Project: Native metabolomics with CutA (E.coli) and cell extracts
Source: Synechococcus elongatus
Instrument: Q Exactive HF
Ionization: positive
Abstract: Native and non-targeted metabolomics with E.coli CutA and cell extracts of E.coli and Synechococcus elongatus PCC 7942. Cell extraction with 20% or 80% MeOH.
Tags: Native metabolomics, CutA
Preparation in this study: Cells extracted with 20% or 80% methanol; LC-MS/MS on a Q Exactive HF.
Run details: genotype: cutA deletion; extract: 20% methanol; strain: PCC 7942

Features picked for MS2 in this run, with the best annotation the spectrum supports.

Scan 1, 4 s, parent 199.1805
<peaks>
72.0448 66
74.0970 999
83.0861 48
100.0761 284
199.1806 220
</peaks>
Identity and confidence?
Ion C11H23N2O+, likely [M+H]+ of C11H22N2O; structure open. Class: Organic carbonic acids and derivatives.
Ranked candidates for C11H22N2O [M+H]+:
0.20 3-cyclohexyl-1,1-diethylurea, CCN(CC)C(=O)NC1CCCCC1
0.80 none of these

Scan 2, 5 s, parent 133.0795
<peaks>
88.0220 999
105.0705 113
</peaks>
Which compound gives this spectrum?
Ion C5H13N2S+, likely [M+H]+ of C5H12N2S; structure open. Class: Thioureas.
Ranked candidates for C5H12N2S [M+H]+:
0.43 Tetramethylthiourea, CN(C)C(=S)N(C)C
0.57 none of these

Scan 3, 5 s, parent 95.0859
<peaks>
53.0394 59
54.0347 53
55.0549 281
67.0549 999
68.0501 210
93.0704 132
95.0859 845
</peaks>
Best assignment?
The ion is C7H11+.

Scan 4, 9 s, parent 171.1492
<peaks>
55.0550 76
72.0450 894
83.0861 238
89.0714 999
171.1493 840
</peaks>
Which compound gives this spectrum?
Ion C9H19N2O+, likely [M+H]+ of C9H18N2O; structure open.
Ranked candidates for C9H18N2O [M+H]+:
0.28 3-Cyclohexyl-1,1-dimethylurea, CN(C)C(=O)NC1CCCCC1
0.72 none of these

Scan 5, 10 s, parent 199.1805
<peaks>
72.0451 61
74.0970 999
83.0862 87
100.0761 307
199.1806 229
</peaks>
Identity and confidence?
Ion C11H23N2O+, likely [M+H]+ of C11H22N2O; structure open. Class: Organic carbonic acids and derivatives.
Ranked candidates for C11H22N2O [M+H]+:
0.20 3-cyclohexyl-1,1-diethylurea, CCN(CC)C(=O)NC1CCCCC1
0.80 none of these

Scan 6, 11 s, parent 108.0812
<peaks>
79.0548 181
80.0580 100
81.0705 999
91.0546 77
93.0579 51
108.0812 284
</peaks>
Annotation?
The ion is C7H10N+.

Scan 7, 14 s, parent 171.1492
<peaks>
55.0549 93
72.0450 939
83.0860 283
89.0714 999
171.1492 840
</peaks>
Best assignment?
Ion C9H19N2O+, likely [M+H]+ of C9H18N2O; structure open.
Ranked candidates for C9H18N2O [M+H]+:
0.28 3-Cyclohexyl-1,1-dimethylurea, CN(C)C(=O)NC1CCCCC1
0.72 none of these

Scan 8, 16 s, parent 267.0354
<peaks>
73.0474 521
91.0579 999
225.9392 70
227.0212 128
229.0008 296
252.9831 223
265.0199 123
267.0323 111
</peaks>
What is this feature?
No confident match or formula.

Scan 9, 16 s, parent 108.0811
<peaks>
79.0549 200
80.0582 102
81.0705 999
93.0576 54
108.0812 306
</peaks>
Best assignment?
The ion is C7H10N+.

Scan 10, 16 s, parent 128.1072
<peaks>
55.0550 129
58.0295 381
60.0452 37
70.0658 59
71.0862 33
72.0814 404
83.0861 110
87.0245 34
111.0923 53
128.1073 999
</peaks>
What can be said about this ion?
The ion is C7H14NO+.

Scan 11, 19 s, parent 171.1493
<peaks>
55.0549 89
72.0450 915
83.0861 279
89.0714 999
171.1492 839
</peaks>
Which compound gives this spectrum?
Ion C9H19N2O+, likely [M+H]+ of C9H18N2O; structure open.
Ranked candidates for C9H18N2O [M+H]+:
0.28 3-Cyclohexyl-1,1-dimethylurea, CN(C)C(=O)NC1CCCCC1
0.72 none of these

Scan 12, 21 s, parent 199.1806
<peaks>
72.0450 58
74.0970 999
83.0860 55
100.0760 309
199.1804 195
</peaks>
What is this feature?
Ion C11H23N2O+, likely [M+H]+ of C11H22N2O; structure open. Class: Organic carbonic acids and derivatives.
Ranked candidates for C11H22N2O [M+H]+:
0.20 3-cyclohexyl-1,1-diethylurea, CCN(CC)C(=O)NC1CCCCC1
0.80 none of these

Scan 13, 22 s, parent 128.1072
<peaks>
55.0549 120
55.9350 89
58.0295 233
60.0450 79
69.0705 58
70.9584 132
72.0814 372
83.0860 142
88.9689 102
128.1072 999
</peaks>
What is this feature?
The ion is C7H14NO+.

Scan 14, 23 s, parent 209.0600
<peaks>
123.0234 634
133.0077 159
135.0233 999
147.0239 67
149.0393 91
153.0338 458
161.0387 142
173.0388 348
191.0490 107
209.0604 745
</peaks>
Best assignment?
The ion is best explained as C14H9O2+.

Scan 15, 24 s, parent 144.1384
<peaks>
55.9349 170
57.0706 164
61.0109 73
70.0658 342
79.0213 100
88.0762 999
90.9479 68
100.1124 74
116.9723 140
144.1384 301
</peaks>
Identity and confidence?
Ion C8H18NO+, likely [M+H]+ of C8H17NO; structure open.

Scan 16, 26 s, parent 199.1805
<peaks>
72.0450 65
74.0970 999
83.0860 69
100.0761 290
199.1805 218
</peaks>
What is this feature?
Ion C11H23N2O+, likely [M+H]+ of C11H22N2O; structure open. Class: Organic carbonic acids and derivatives.
Ranked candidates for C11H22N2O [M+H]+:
0.20 3-cyclohexyl-1,1-diethylurea, CCN(CC)C(=O)NC1CCCCC1
0.80 none of these

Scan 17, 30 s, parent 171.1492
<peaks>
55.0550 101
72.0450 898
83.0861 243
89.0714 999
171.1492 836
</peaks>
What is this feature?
Ion C9H19N2O+, likely [M+H]+ of C9H18N2O; structure open.
Ranked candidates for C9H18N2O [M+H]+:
0.28 3-Cyclohexyl-1,1-dimethylurea, CN(C)C(=O)NC1CCCCC1
0.72 none of these

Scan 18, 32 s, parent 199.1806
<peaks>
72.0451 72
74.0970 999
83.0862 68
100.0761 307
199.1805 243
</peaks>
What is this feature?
Ion C11H23N2O+, likely [M+H]+ of C11H22N2O; structure open. Class: Organic carbonic acids and derivatives.
Ranked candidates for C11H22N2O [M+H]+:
0.20 3-cyclohexyl-1,1-diethylurea, CCN(CC)C(=O)NC1CCCCC1
0.80 none of these

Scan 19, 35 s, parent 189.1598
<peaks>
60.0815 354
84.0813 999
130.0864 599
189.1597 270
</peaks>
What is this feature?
The ion is C9H21N2O2+.

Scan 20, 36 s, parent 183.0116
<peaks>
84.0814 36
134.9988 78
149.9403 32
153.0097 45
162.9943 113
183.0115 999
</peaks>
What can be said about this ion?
No confident match or formula.

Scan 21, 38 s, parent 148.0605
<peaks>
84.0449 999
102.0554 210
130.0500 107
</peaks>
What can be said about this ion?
Putatively glutamic acid (C5H9NO4, [M+H]+): NC(CCC(=O)O)C(=O)O

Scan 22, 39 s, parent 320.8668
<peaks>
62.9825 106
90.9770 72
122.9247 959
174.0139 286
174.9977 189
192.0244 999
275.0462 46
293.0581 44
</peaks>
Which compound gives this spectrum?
Unknown.

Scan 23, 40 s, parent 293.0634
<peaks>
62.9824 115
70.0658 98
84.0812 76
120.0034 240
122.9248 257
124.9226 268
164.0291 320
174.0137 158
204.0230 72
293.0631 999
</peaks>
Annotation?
Not annotated.

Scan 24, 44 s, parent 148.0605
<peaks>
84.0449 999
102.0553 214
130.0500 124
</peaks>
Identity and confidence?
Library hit: glutamic acid; C5H9NO4; [M+H]+; OC(=O)C(N)CCC(=O)O.

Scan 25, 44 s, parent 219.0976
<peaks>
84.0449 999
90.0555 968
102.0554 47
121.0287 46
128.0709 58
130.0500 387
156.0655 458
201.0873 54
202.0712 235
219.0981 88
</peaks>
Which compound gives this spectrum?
Ion C8H15N2O5+, likely [M+H]+ of C8H14N2O5; structure open. Class: Carboxylic acids and derivatives.
Ranked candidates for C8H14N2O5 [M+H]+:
0.44 CC(NC(=O)CCC(N)C(=O)O)C(=O)O
0.56 none of these

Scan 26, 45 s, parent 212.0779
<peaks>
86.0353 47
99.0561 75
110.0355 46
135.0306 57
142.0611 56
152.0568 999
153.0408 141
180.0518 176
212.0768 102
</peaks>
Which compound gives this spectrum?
Ion C7H10N5O3+, likely [M+H]+ of C7H9N5O3; structure open.

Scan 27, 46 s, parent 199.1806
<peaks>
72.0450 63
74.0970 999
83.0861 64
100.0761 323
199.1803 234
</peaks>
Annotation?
Ion C11H23N2O+, likely [M+H]+ of C11H22N2O; structure open.
Ranked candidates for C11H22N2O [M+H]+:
0.20 3-cyclohexyl-1,1-diethylurea, CCN(CC)C(=O)NC1CCCCC1
0.80 none of these

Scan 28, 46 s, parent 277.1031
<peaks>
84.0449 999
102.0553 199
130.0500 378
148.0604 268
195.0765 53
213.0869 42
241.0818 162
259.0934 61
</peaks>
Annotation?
.gamma.-Glutamyl-L-glutamic Acid, NC(CCC(=O)NC(CCC(=O)O)C(=O)O)C(=O)O or a close isomer (C10H16N2O7, [M+H]+). Class: Carboxylic acids and derivatives.
Ranked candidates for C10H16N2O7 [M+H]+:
0.40 .gamma.-Glutamyl-L-glutamic Acid, NC(CCC(=O)NC(CCC(=O)O)C(=O)O)C(=O)O
0.05 Glu-glu, NC(CCC(=O)O)C(=O)NC(CCC(=O)O)C(=O)O
0.55 none of these

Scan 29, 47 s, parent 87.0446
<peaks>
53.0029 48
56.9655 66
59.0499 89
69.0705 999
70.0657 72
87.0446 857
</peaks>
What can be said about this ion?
Unassigned.

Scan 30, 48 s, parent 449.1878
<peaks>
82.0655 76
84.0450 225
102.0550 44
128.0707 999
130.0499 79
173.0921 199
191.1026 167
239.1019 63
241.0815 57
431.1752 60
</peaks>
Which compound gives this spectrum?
Ion C17H29N4O10+, likely [M+H]+ of C17H28N4O10; structure open. Class: Carboxylic acids and derivatives.
Ranked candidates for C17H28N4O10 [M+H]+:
0.11 NC(CCCC(NC(=O)CCC(NC(=O)C(N)CCC(=O)O)C(=O)O)C(=O)O)C(=O)O (in silico)
0.07 NC(CCCC(NC(=O)CCC(NC(=O)CCC(N)C(=O)O)C(=O)O)C(=O)O)C(=O)O (in silico)
0.82 none of these

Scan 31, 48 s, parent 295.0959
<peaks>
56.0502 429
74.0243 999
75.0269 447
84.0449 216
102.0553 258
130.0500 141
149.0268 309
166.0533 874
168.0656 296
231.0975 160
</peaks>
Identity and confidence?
Ion C10H19N2O6S+, likely [M+H]+ of C10H18N2O6S; structure open. Class: Carboxylic acids and derivatives.
Ranked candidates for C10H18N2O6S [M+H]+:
0.54 gamma-Glutamyl-methionine sulfoxide, C[S+]([O-])CCC(NC(=O)CCC(N)C(=O)O)C(=O)O
0.04 C[S+]([O-])CCC(NC(=O)C(N)CCC(=O)O)C(=O)O
0.42 none of these

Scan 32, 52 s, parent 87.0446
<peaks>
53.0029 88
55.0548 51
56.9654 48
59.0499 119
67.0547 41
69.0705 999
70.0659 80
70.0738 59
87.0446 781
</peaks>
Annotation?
No annotation.

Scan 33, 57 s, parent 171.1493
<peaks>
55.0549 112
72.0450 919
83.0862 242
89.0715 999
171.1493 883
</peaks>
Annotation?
Ion C9H19N2O+, likely [M+H]+ of C9H18N2O; structure open.
Ranked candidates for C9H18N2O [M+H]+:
0.28 3-Cyclohexyl-1,1-dimethylurea, CN(C)C(=O)NC1CCCCC1
0.72 none of these

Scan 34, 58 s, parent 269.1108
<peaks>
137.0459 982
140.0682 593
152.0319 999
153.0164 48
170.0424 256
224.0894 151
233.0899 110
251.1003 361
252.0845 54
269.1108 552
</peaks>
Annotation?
Ion C10H18N2NaO5+, likely [M+Na]+ of C10H18N2O5; structure open. Class: Carboxylic acids and derivatives.
Ranked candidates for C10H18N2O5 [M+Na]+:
0.09 gamma-glutamylvaline, CC(C)C(NC(=O)CCC(N)C(=O)O)C(=O)O
0.07 CC(C)C(N)C(=O)OC(=O)CCC(N)C(=O)O
0.84 none of these

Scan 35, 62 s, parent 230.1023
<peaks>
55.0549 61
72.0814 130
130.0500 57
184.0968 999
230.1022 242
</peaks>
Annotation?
The ion is C10H16NO5+. Class: Carboxylic acids and derivatives.

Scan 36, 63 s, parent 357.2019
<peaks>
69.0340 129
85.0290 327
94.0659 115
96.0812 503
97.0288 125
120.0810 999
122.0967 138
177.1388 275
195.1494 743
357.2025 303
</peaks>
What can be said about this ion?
Ion formula probably C17H29N2O6+.

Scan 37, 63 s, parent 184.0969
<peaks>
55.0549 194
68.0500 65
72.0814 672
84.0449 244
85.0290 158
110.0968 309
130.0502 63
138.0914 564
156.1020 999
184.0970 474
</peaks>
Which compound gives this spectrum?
The ion is C9H14NO3+. Class: Carboxylic acids and derivatives. Possibly formed in the source.

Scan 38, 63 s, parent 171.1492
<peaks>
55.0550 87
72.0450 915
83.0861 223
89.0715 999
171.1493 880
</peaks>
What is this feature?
Ion C9H19N2O+, likely [M+H]+ of C9H18N2O; structure open.
Ranked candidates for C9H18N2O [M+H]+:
0.28 3-Cyclohexyl-1,1-dimethylurea, CN(C)C(=O)NC1CCCCC1
0.72 none of these
